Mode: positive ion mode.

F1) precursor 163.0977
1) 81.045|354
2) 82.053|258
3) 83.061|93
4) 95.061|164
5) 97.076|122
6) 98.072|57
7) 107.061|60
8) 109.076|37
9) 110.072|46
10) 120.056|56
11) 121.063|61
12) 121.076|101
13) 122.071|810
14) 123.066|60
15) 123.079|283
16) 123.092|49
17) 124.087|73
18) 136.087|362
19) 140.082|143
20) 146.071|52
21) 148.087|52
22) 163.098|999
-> The ion is C8H11N4+. Estimated probability 1.00. Elutes at 10.6 min.
Annotated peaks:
- 81.045: C4H5N2+ loss of C4H6N2
- 83.061: C4H7N2+ loss of C4H4N2
- 95.061: C5H7N2+ loss of C3H4N2
- 97.076: C5H9N2+ loss of C3H2N2
- 98.072: C4H8N3+ loss of C4H3N
- 107.061: C6H7N2+ loss of C2H4N2
- 109.076: C6H9N2+ loss of C2H2N2
- 110.072: C5H8N3+ loss of C3H3N
- 120.056: C6H6N3+ loss of C2H5N
- 121.076: C7H9N2+ loss of CH2N2
- 122.071: C6H8N3+ loss of C2H3N
- 123.066: C5H7N4+ loss of C3H4
- 123.092: C7H11N2+ loss of CN2
- 124.087: C6H10N3+ loss of C2HN
- 136.087: C7H10N3+ loss of HCN
- 146.071: C8H8N3+ loss of NH3
- 163.098: C8H11N4+ precursor

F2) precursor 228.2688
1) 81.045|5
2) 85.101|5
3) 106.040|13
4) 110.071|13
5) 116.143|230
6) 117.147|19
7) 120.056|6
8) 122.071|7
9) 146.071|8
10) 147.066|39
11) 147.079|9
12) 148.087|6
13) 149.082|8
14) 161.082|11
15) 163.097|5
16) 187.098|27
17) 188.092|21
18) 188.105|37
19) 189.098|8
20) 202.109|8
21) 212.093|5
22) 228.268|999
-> The ion is C15H34N+. Class: Organonitrogen compounds. Estimated probability 0.96. Elutes at 10.6 min.
Annotated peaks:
- 116.143: C7H18N+
- 228.268: C15H34N+ precursor

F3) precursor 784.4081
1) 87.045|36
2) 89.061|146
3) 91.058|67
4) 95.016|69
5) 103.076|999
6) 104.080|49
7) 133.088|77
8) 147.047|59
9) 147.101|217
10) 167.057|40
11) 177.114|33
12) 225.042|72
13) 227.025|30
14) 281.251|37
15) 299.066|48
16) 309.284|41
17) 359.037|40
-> No annotation. Elutes at 10.6 min.

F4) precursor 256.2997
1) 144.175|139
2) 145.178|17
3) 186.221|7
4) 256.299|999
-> The ion is C17H38N+. Class: Organonitrogen compounds. Estimated probability 1.00. Elutes at 10.6 min.
Annotated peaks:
- 144.175: C9H22N+
- 186.221: C12H28N+ loss of C5H10
- 256.299: C17H38N+ precursor

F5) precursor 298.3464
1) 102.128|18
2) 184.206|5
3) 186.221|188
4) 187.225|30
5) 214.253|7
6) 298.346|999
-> The ion is C20H44N+. Estimated probability 0.97. Elutes at 10.6 min.
Annotated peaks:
- 102.128: C6H16N+
- 186.221: C12H28N+
- 298.346: C20H44N+ precursor

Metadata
Organism or sample type: Homo sapiens
Acquired on: Q Exactive
Study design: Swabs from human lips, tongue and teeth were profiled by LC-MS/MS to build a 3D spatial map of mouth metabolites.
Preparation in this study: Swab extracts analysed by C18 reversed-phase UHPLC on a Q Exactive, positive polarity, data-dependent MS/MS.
Material: mouth swab
Method: C18 RP-UHPLC, Q Exactive, positive mode
Data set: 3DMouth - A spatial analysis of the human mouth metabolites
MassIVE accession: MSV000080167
